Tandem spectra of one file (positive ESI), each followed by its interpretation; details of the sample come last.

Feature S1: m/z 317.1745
91.0545 (247, C7H7+), 117.0699 (211, C9H9+), 129.0700 (404, C10H9+ (C9H16O4 lost)), 141.0700 (331, C11H9+ (C8H16O4 lost)), 155.0857 (316, C12H11+ (C7H14O4 lost)), 169.1011 (498, C13H13+ (C6H12O4 lost)), 179.0855 (464), 181.1011 (475, C14H13+ (C5H12O4 lost)), 197.0961 (734, C14H13O+ (C5H12O3 lost)), 221.1329 (300, C17H17+ (C2H8O4 lost)), 223.1123 (471, C16H15O+ (C3H10O3 lost)), 241.1221 (395, C16H17O2+ (C3H8O2 lost)), 281.1541 (221, C19H21O2+ (2 H2O lost)), 317.1726 (999, precursor)
Assignment: Ion formula C19H25O4+; adduct and structure open. (p = 1.00). Retention time: 3.8 min.

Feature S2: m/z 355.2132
79.0545 (259, C6H7+), 81.0701 (612, C6H9+), 85.0650 (483, C5H9O+), 93.0700 (314, C7H9+), 103.0390 (342, C4H7O3+), 107.0856 (241, C8H11+), 109.0649 (704, C7H9O+), 111.0805 (994, C7H11O+), 127.0754 (750, C7H11O2+), 149.0964 (352, C10H13O+), 153.0911 (867, C9H13O2+), 171.1018 (999, C9H15O3+ (C10H16O3 lost)), 189.1125 (318, C9H17O4+ (C10H14O2 lost)), 295.1524 (367)
Assignment: Likely formula C19H30O6 ([M+H]+, ion C19H31O6+). (p = 0.94). Retention time: 3.8 min.

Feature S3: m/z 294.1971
81.0702 (8, C6H9+), 83.0856 (11, C6H11+), 94.0653 (59, C6H8N+), 95.0854 (9, C7H11+ (C12H13N3 lost)), 97.0651 (10), 100.1121 (52, C6H14N+ (C13H10N2 lost)), 119.0605 (134, C7H7N2+ (C12H17N lost)), 176.0165 (11), 176.1069 (9), 195.0917 (72, C13H11N2+ (C6H13N lost)), 201.1381 (9, C13H17N2+ (C6H7N lost)), 212.1184 (200, C13H14N3+ (C6H10 lost)), 276.1060 (17), 294.1970 (999, precursor)
Assignment: Likely formula C19H23N3 ([M+H]+, ion C19H24N3+). Likely class: Benzene and substituted derivatives. (p = 0.97). Retention time: 3.8 min.
Candidates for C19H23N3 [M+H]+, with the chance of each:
  30% 2-cyclohexyl-1,3-diphenylguanidine, c1ccc(NC(=NC2CCCCC2)Nc2ccccc2)cc1
  70% none of these

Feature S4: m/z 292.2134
79.0542 (31), 81.0701 (743, C6H9+), 83.0857 (34), 85.0649 (353, C5H9O+), 95.0856 (707, C7H11+ (C7H19NO5 lost)), 97.0647 (30), 99.0804 (423, C6H11O+ (C8H19NO4 lost)), 109.1013 (75, C8H13+ (C6H17NO5 lost)), 137.1325 (228, C10H17+ (C4H13NO5 lost)), 155.1431 (999, C10H19O+ (C4H11NO4 lost)), 210.1278 (108), 215.1642 (310, C12H23O3+ (C2H7NO2 lost)), 231.1013 (85), 274.1794 (29)
Assignment: Likely formula C14H26O5 ([M+NH4]+, ion C14H30NO5+). (p = 0.90). Retention time: 3.9 min.

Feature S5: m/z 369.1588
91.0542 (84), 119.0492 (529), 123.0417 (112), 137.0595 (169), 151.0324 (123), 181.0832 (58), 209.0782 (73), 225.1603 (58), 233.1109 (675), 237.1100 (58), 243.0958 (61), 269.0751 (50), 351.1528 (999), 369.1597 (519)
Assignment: Unassigned. Retention time: 3.9 min.

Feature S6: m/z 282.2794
81.0700 (158, C6H9+), 83.0857 (111, C6H11+ (C12H25NO lost)), 93.0699 (141, C7H9+ (C11H27NO lost)), 95.0856 (249, C7H11+ (C11H25NO lost)), 97.1012 (294, C7H13+ (C11H23NO lost)), 107.0855 (322, C8H11+ (C10H25NO lost)), 109.1012 (399, C8H13+ (C10H23NO lost)), 121.1012 (299, C9H13+ (C9H23NO lost)), 123.1168 (158, C9H15+ (C9H21NO lost)), 135.1168 (357, C10H15+ (C8H21NO lost)), 149.1325 (277, C11H17+ (C7H19NO lost)), 191.1794 (232), 209.1900 (684, C14H25O+ (C4H11N lost)), 282.2792 (999, precursor)
Assignment: Ion formula C18H36NO+; adduct and structure open. (p = 0.98). Retention time: 3.9 min.

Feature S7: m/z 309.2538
83.0858 (41, C6H11+), 100.0758 (75, C5H10NO+), 100.1121 (35), 111.0442 (84, C6H7O2+ (C12H26N2 lost)), 123.0807 (44, C8H11O+ (C10H22N2O lost)), 128.0706 (317, C6H10NO2+ (C12H23N lost)), 179.0677 (33), 182.1542 (179, C11H20NO+ (C7H13NO lost)), 209.1655 (87, C12H21N2O+ (C6H12O lost)), 210.1490 (999, C12H20NO2+ (C6H13N lost)), 227.0312 (33), 227.0641 (30), 251.1252 (40), 309.2537 (574, precursor)
Assignment: Likely formula C18H32N2O2 ([M+H]+, ion C18H33N2O2+). (p = 0.95). Retention time: 3.9 min.
Candidates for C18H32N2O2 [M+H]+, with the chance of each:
  48% N,N'-dicyclohexylhexanediamide, O=C(CCCCC(=O)NC1CCCCC1)NC1CCCCC1
  3% N,N'-bis[(E)-hex-1-enyl]hexanediamide, CCCCC=CNC(=O)CCCCC(=O)NC=CCCCC
  49% none of these

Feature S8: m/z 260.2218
88.0758 (999, C4H10NO+ (C10H20O2 lost)), 95.0855 (70, C7H11+ (C7H19NO3 lost)), 97.0650 (59, C6H9O+ (C8H21NO2 lost)), 105.0335 (81), 106.0863 (198, C4H12NO2+ (C10H18O lost)), 107.0494 (103, C7H7O+ (C7H23NO2 lost)), 109.0650 (53, C7H9O+ (C7H21NO2 lost)), 109.1013 (48, C8H13+ (C6H17NO3 lost)), 133.0649 (49), 154.1226 (234), 161.0599 (76), 199.1694 (553, C12H23O2+ (C2H7NO lost)), 243.1592 (54), 260.2212 (346, precursor)
Assignment: Likely formula C14H29NO3 ([M+H]+, ion C14H30NO3+). Likely class: Fatty Acyls. (p = 0.91). Retention time: 3.9 min.
Candidates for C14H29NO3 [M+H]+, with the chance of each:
  37% N,N-bis(2-hydroxyethyl)decanamide, CCCCCCCCCC(=O)N(CCO)CCO
  8% 2-(2-hydroxyethylamino)ethyl decanoate, CCCCCCCCCC(=O)OCCNCCO
  55% none of these

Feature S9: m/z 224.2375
79.0543 (6), 81.0701 (113, C6H9+ (C9H21N lost)), 83.0856 (23, C6H11+ (C9H19N lost)), 95.0856 (444, C7H11+ (C8H19N lost)), 97.1012 (34, C7H13+ (C8H17N lost)), 109.1012 (231, C8H13+ (C7H17N lost)), 113.9636 (6), 149.0233 (17), 150.0267 (35), 151.1482 (17), 224.2374 (999, precursor)
Assignment: Ion formula C15H30N+; adduct and structure open. (p = 1.00). Retention time: 4.0 min.

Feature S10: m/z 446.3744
97.0637 (6), 299.1471 (9), 368.3317 (26, C26H42N+ (CH6N2O2 lost)), 383.3406 (10), 384.3253 (17, C26H42NO+ (CH6N2O lost)), 411.3372 (226, C27H43N2O+ (H2O + NH3 lost)), 412.3214 (65), 429.3477 (402, C27H45N2O2+ (NH3 lost)), 446.3744 (999, precursor)
Assignment: Ion formula C27H48N3O2+; adduct and structure open. (p = 0.99). Retention time: 4.0 min.

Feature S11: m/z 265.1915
83.0857 (191, C6H11+ (C9H14N2O2 lost)), 91.0543 (27), 101.0347 (832, C3H5N2O2+ (C12H20 lost)), 105.0699 (31), 131.0492 (20), 133.0649 (158, C9H9O+ (C6H16N2O lost)), 183.1130 (693, C9H15N2O2+ (C6H10 lost)), 205.1015 (55), 219.0812 (23), 219.1168 (29), 229.1010 (22), 247.0764 (21), 247.1125 (88), 265.1918 (999, precursor)
Assignment: Ion formula C15H25N2O2+; adduct and structure open. (p = 0.97). Retention time: 4.0 min.

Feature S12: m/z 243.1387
81.0700 (36), 91.0543 (113, C7H7+ (C9H12O2 lost)), 93.0698 (54, C7H9+ (C9H10O2 lost)), 95.0493 (66, C6H7O+ (C10H12O lost)), 95.0856 (274, C7H11+ (C9H8O2 lost)), 105.0336 (345, C7H5O+ (C9H14O lost)), 105.0700 (133, C8H9+ (C8H10O2 lost)), 123.0805 (622, C8H11O+ (C8H8O lost)), 129.0699 (47, C10H9+ (C6H10O2 lost)), 133.0648 (151, C9H9O+ (C7H10O lost)), 147.0806 (999, C10H11O+ (C6H8O lost)), 175.0755 (348, C11H11O2+ (C5H8 lost)), 225.1282 (35), 243.1381 (100, precursor)
Assignment: Ion formula C16H19O2+; adduct and structure open. (p = 0.91). Retention time: 4.0 min.

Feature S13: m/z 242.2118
81.0702 (43, C6H9+ (C8H19NO2 lost)), 83.0857 (40, C6H11+ (C8H17NO2 lost)), 95.0857 (142, C7H11+ (C7H17NO2 lost)), 97.0648 (24, C6H9O+ (C8H19NO lost)), 97.1011 (18, C7H13+ (C7H15NO2 lost)), 107.0493 (22, C7H7O+ (C7H21NO lost)), 109.1010 (55, C8H13+ (C6H15NO2 lost)), 133.1011 (21, C10H13+ (C4H15NO2 lost)), 135.0443 (38), 148.0216 (49), 151.1479 (55, C11H19+ (C3H9NO2 lost)), 161.1327 (47, C12H17+ (C2H11NO2 lost)), 215.1649 (140), 242.2117 (999, precursor)
Assignment: Ion formula C14H28NO2+; adduct and structure open. (p = 0.95). Retention time: 4.1 min.

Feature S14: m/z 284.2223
83.0858 (46, C6H11+), 93.0700 (22), 98.0965 (48, C6H12N+ (C10H18O3 lost)), 100.1122 (131, C6H14N+ (C10H16O3 lost)), 121.1013 (47, C9H13+ (C7H17NO3 lost)), 138.1279 (192, C9H16N+ (C7H14O3 lost)), 139.1117 (20), 166.1228 (142, C10H16NO+ (C6H14O2 lost)), 184.1334 (999, C10H18NO2+ (C6H12O lost)), 194.9743 (33), 212.9843 (21), 238.2165 (18), 266.2118 (293, C16H28NO2+ (H2O lost)), 284.2187 (80)
Assignment: Likely formula C16H29NO3 ([M+H]+, ion C16H30NO3+). Likely class: Fatty Acyls. (p = 0.97). Retention time: 4.1 min.
Candidates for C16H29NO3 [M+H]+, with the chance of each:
  19% O=C(O)CCCCCCCCC(=O)NC1CCCCC1 (in silico)
  81% none of these

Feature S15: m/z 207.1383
79.0545 (999, C6H7+ (C7H12O2 lost)), 81.0701 (276, C6H9+ (C7H10O2 lost)), 83.0493 (123, C5H7O+ (C8H12O lost)), 91.0544 (338, C7H7+ (C6H12O2 lost)), 93.0700 (297, C7H9+ (C6H10O2 lost)), 95.0493 (138, C6H7O+ (C7H12O lost)), 95.0856 (292, C7H11+ (C6H8O2 lost)), 97.0649 (171, C6H9O+ (C7H10O lost)), 105.0700 (346, C8H9+ (C5H10O2 lost)), 119.0856 (441, C9H11+ (C4H8O2 lost)), 121.1013 (122, C9H13+ (C4H6O2 lost)), 129.0699 (165, C10H9+ (C3H10O2 lost)), 131.0857 (592, C10H11+ (C3H8O2 lost)), 147.1169 (108, C11H15+ (C2H4O2 lost))
Assignment: Ion formula C13H19O2+; adduct and structure open. (p = 1.00). Retention time: 4.1 min.

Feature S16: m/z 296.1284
117.0700 (120, C9H9+ (C9H9NO3 lost)), 131.0492 (370, C9H7O+ (C9H11NO2 lost)), 135.0442 (107, C8H7O2+ (C10H11NO lost)), 163.0388 (48, C9H7O3+ (C9H11N lost)), 205.1012 (29), 215.0856 (123, C17H11+ (CH7NO3 lost)), 219.0806 (432, C16H11O+ (C2H7NO2 lost)), 233.0962 (120, C17H13O+ (CH5NO2 lost)), 243.0803 (155, C18H11O+ (2 H2O + NH3 lost)), 250.0950 (26), 261.0912 (999, C18H13O2+ (H2O + NH3 lost)), 278.0888 (33), 279.1019 (396, C18H15O3+ (NH3 lost)), 296.1269 (31, precursor)
Assignment: Ion formula C18H18NO3+; adduct and structure open. (p = 1.00). Retention time: 4.1 min.

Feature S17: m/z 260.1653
84.0446 (99, C4H6NO+ (C12H16O lost)), 88.0758 (28), 91.0543 (24), 100.1122 (113, C6H14N+ (C10H8O2 lost)), 105.0335 (61, C7H5O+ (C9H17NO lost)), 106.0863 (31), 107.0493 (32), 119.0856 (118, C9H11+ (C7H11NO2 lost)), 133.0650 (95, C9H9O+ (C7H13NO lost)), 145.1013 (60, C11H13+ (C5H9NO2 lost)), 154.1228 (34), 161.0598 (999, C10H9O2+ (C6H13N lost)), 166.1228 (150, C10H16NO+ (C6H6O lost)), 260.1654 (228, precursor)
Assignment: Best ion formula, uncertain: C16H22NO2+. (p = 0.63). Retention time: 4.2 min.

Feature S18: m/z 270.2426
83.0858 (105, C6H11+ (C10H21NO2 lost)), 95.0858 (56, C7H11+ (C9H21NO2 lost)), 97.0652 (85, C6H9O+ (C10H23NO lost)), 100.1122 (999, C6H14N+ (C10H18O2 lost)), 119.0490 (96), 135.1167 (143, C10H15+ (C6H17NO2 lost)), 153.1279 (111, C10H17O+ (C6H15NO lost)), 170.1542 (69, C10H20NO+ (C6H12O lost)), 224.2009 (83, C14H26NO+ (C2H6O lost)), 225.1965 (512), 252.0487 (63), 252.1968 (58), 252.2324 (314, C16H30NO+ (H2O lost)), 270.2437 (799, precursor)
Assignment: Ion formula C16H32NO2+; adduct and structure open. (p = 0.98). Retention time: 4.2 min.

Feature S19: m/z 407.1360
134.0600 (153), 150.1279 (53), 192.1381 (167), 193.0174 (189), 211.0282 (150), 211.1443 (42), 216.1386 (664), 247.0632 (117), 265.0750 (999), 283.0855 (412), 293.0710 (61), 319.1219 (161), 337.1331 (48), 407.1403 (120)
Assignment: Not annotated. Retention time: 4.2 min.

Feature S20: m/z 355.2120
79.0544 (237, C6H7+), 81.0701 (575, C6H9+), 85.0649 (481, C5H9O+), 93.0699 (304, C7H9+), 103.0391 (330, C4H7O3+), 109.0648 (626, C7H9O+), 111.0805 (999, C7H11O+), 127.0754 (681, C7H11O2+), 129.0909 (224, C7H13O2+), 133.1014 (217, C10H13+), 149.0963 (406, C10H13O+), 153.0910 (856, C9H13O2+), 171.1016 (983, C9H15O3+ (C10H16O3 lost)), 189.1121 (320, C9H17O4+ (C10H14O2 lost))
Assignment: Likely formula C19H30O6 ([M+H]+, ion C19H31O6+). (p = 0.94). Retention time: 4.2 min.

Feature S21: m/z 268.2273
81.0701 (46, C6H9+ (C10H21NO2 lost)), 83.0857 (81, C6H11+ (C10H19NO2 lost)), 93.0701 (18), 100.1121 (999, C6H14N+ (C10H16O2 lost)), 109.1013 (11), 123.1168 (164, C9H15+ (C7H15NO2 lost)), 133.1012 (66, C10H13+ (C6H17NO2 lost)), 151.1120 (21), 169.1222 (20), 186.1491 (29), 187.1330 (156), 268.2274 (708, precursor)
Assignment: Ion formula C16H30NO2+; adduct and structure open. (p = 1.00). Retention time: 4.3 min.

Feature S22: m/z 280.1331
79.0543 (14), 81.0700 (17), 91.0543 (20), 95.0491 (14), 105.0700 (15), 131.0492 (588, C9H7O+ (C9H11NO lost)), 133.0649 (999, C9H9O+ (C9H9NO lost)), 217.1016 (96, C17H13+ (CH5NO2 lost)), 239.1268 (38), 239.1435 (46), 245.0959 (68, C18H13O+ (H2O + NH3 lost)), 245.1539 (13), 262.0944 (22), 263.1069 (337, C18H15O2+ (NH3 lost))
Assignment: Best ion formula, uncertain: C18H18NO2+. (p = 0.61). Retention time: 4.3 min.

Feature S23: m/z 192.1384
82.0653 (402, C5H8N+ (C7H10O lost)), 83.0856 (47, C6H11+ (C6H7NO lost)), 91.0543 (18), 100.0244 (7), 105.0700 (14), 110.0601 (93, C6H8NO+ (C6H10 lost)), 119.0494 (7), 128.0194 (31), 133.0649 (55, C9H9O+ (C3H9N lost)), 133.1012 (212, C10H13+ (C2H5NO lost)), 146.0300 (6), 150.1278 (44, C10H16N+ (C2H2O lost)), 164.1435 (496, C11H18N+ (CO lost)), 192.1383 (999, precursor)
Assignment: Likely formula C12H17NO ([M+H]+, ion C12H18NO+). (p = 0.96). Retention time: 4.3 min.
Candidates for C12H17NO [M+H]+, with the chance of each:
  45% 5-cyclohexyl-1-methylpyrrole-2-carbaldehyde, Cn1c(C=O)ccc1C1CCCCC1
  11% 5-cyclohexyl-1-methylpyrrole-3-carbaldehyde, Cn1cc(C=O)cc1C1CCCCC1
  44% none of these

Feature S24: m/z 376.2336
81.0701 (101, C6H9+), 93.0700 (137, C7H9+), 97.0649 (105, C6H9O+), 105.0701 (179, C8H9+), 109.1013 (87, C8H13+), 119.0858 (152, C9H11+), 121.1013 (574, C9H13+), 123.0804 (84, C8H11O+), 133.1013 (201, C10H13+), 135.1170 (82, C10H15+), 161.1327 (999, C12H17+), 179.1431 (225, C12H19O+ (C6H15NO6 lost)), 239.1644 (278, C14H23O3+ (C4H11NO4 lost)), 299.1855 (105, C16H27O5+ (C2H7NO2 lost))
Assignment: Likely formula C18H30O7 ([M+NH4]+, ion C18H34NO7+). (p = 0.98). Retention time: 4.3 min.

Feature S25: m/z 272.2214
83.0858 (20), 95.0856 (20), 109.1013 (27), 111.0442 (26), 114.0915 (19), 128.1069 (19), 139.1117 (18), 167.1070 (26), 195.1381 (104, C12H19O2+ (C3H11NO lost)), 226.2169 (202, C14H28NO+ (CH2O2 lost)), 237.1861 (23), 254.2118 (999, C15H28NO2+ (H2O lost)), 255.1594 (57), 272.2197 (39, precursor)
Assignment: Likely formula C15H29NO3 ([M+H]+, ion C15H30NO3+). (p = 0.91). Retention time: 4.3 min.

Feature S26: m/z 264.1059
131.0493 (18), 132.0528 (19), 133.0649 (20), 134.0677 (16), 148.0217 (34), 149.0295 (42), 150.0372 (33), 162.0373 (79, C9H8NS+ (C5H10O2 lost)), 218.1004 (200, C13H16NS+ (CH2O2 lost)), 228.0850 (54, C14H14NS+ (2 H2O lost)), 246.0952 (999, C14H16NOS+ (H2O lost)), 264.1056 (657, precursor)
Assignment: Likely formula C14H17NO2S ([M+H]+, ion C14H18NO2S+). Likely class: Benzothiazoles. (p = 1.00). Retention time: 4.3 min.
Candidates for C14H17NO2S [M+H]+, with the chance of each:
  22% 7-(1,3-benzothiazol-2-yl)heptanoic acid, O=C(O)CCCCCCc1nc2ccccc2s1 (in silico)
  78% none of these

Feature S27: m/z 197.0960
81.0704 (43, C6H9+ (C8H4O lost)), 91.0543 (511, C7H7+ (C7H6O lost)), 95.0856 (128), 97.0650 (39), 103.0543 (195, C8H7+ (C6H6O lost)), 109.1014 (76), 119.0493 (999, C8H7O+ (C6H6 lost)), 121.1016 (53), 123.0806 (73), 137.0965 (64), 139.0753 (49), 169.1015 (28), 179.0850 (53, C14H11+ (H2O lost)), 197.0963 (575, precursor)
Assignment: Ion formula C14H13O+; adduct and structure open. (p = 1.00). Retention time: 4.3 min.

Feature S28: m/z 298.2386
83.0857 (56, C6H11+), 93.0700 (14), 98.0965 (51, C6H12N+), 100.1121 (131, C6H14N+ (C11H18O3 lost)), 107.0855 (23), 117.0699 (17), 133.0284 (15), 135.1168 (54, C10H15+ (C7H17NO3 lost)), 152.1435 (252, C10H18N+ (C7H14O3 lost)), 180.1383 (93, C11H18NO+ (C6H14O2 lost)), 198.1489 (999, C11H20NO2+ (C6H12O lost)), 252.2333 (15), 280.2273 (265, C17H30NO2+ (H2O lost)), 298.2357 (73, precursor)
Assignment: Likely formula C17H31NO3 ([M+H]+, ion C17H32NO3+). Likely class: Fatty Acyls. (p = 0.97). Retention time: 4.4 min.
Candidates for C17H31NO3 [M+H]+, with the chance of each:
  16% O=C(O)CCCCCCCCCC(=O)NC1CCCCC1 (in silico)
  7% CC(C)CCC(C(=O)O)C(C)CC(=O)NC1CCCCC1
  5% 2-[4-(cyclohexylamino)-4-oxobutan-2-yl]heptanoic acid, CCCCCC(C(=O)O)C(C)CC(=O)NC1CCCCC1
  72% none of these

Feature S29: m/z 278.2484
97.0649 (569, C6H9O+ (C12H23N lost)), 101.0597 (97), 115.0754 (481), 121.0648 (153, C8H9O+ (C10H23N lost)), 125.0598 (155), 135.0806 (135, C9H11O+ (C9H21N lost)), 149.0961 (375, C10H13O+ (C8H19N lost)), 163.1121 (155, C11H15O+ (C7H17N lost)), 177.1274 (81, C12H17O+ (C6H15N lost)), 213.9223 (346), 231.9335 (98), 233.1900 (842, C16H25O+ (C2H7N lost)), 236.1729 (509), 278.2480 (999, precursor)
Assignment: Ion formula C18H32NO+; adduct and structure open. (p = 0.99). Retention time: 4.4 min.

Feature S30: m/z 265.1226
91.0543 (52, C7H7+ (C11H10O2 lost)), 115.0543 (35), 117.0699 (129, C9H9+ (C9H8O2 lost)), 131.0492 (76, C9H7O+ (C9H10O lost)), 143.0492 (96, C10H7O+ (C8H10O lost)), 149.0598 (96, C9H9O2+ (C9H8 lost)), 203.0855 (91, C16H11+ (C2H6O2 lost)), 204.0935 (39), 219.1170 (86, C17H15+ (CH2O2 lost)), 229.1014 (252, C18H13+ (2 H2O lost)), 232.0887 (45), 247.0743 (193), 247.1106 (999, C18H15O+ (H2O lost)), 265.1205 (142, precursor)
Assignment: Ion formula C18H17O2+; adduct and structure open. (p = 1.00). Retention time: 4.4 min.

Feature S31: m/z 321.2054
79.0545 (464, C6H7+), 81.0701 (631, C6H9+), 91.0543 (477, C7H7+), 93.0699 (660, C7H9+), 95.0855 (657, C7H11+), 97.0651 (451), 105.0700 (655, C8H9+), 107.0855 (563, C8H11+), 119.0857 (453, C9H11+), 131.0856 (589, C10H11+ (C9H18O4 lost)), 133.1011 (876, C10H13+ (C9H16O4 lost)), 145.1014 (514, C11H13+ (C8H16O4 lost)), 185.1325 (410), 321.2022 (999)
Assignment: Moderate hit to 3-HYDROXY-4-(SUCCIN-2-YL)-CARYOLANE delta-LACTONE, CC12CCC3C(CC3(C)C)C3(C1)OC(=O)CC(C(=O)O)C3CC2; C19H28O4 as [M+H]+. The formula is firmer than the structure. Belongs to Organoheterocyclic compounds > Lactones. Retention time: 4.5 min.

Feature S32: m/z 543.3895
107.0856 (528, C8H11+), 109.1013 (375, C8H13+), 125.0961 (545, C8H13O+), 127.1118 (923, C8H15O+), 149.0963 (527, C10H13O+), 155.1068 (679, C9H15O2+), 163.1117 (356, C11H15O+), 165.1276 (588, C11H17O+), 193.1587 (893, C13H21O+), 211.1693 (453, C13H23O2+), 221.1538 (662, C14H21O2+), 453.3370 (423, C30H45O3+ (H10O5 lost)), 471.3473 (999, C30H47O4+ (H8O4 lost)), 489.3574 (664, C30H49O5+ (3 H2O lost))
Assignment: Likely formula C30H54O8 ([M+H]+, ion C30H55O8+). Likely class: Prenol lipids. (p = 0.93). Retention time: 4.5 min.

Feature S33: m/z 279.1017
81.0700 (12), 95.0855 (12), 133.0285 (84, C8H5O2+ (C10H10O lost)), 135.0441 (11), 205.1012 (21), 215.0857 (166, C17H11+ (CH2O2 + H2O lost)), 217.1015 (23), 219.0804 (21), 233.0962 (137, C17H13O+ (CH2O2 lost)), 243.0804 (212, C18H11O+ (2 H2O lost)), 244.0884 (38), 260.0835 (11), 261.0912 (999, C18H13O2+ (H2O lost)), 279.1008 (24, precursor)
Assignment: Likely formula C18H14O3 ([M+H]+, ion C18H15O3+). (p = 0.89). Retention time: 4.5 min.

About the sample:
Organism or sample type: Marinobacter
Acquired on: Q Exactive
Preparation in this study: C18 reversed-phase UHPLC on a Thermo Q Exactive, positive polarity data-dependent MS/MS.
Study: Bacterial inhibitory zone exp 20190118
Accession: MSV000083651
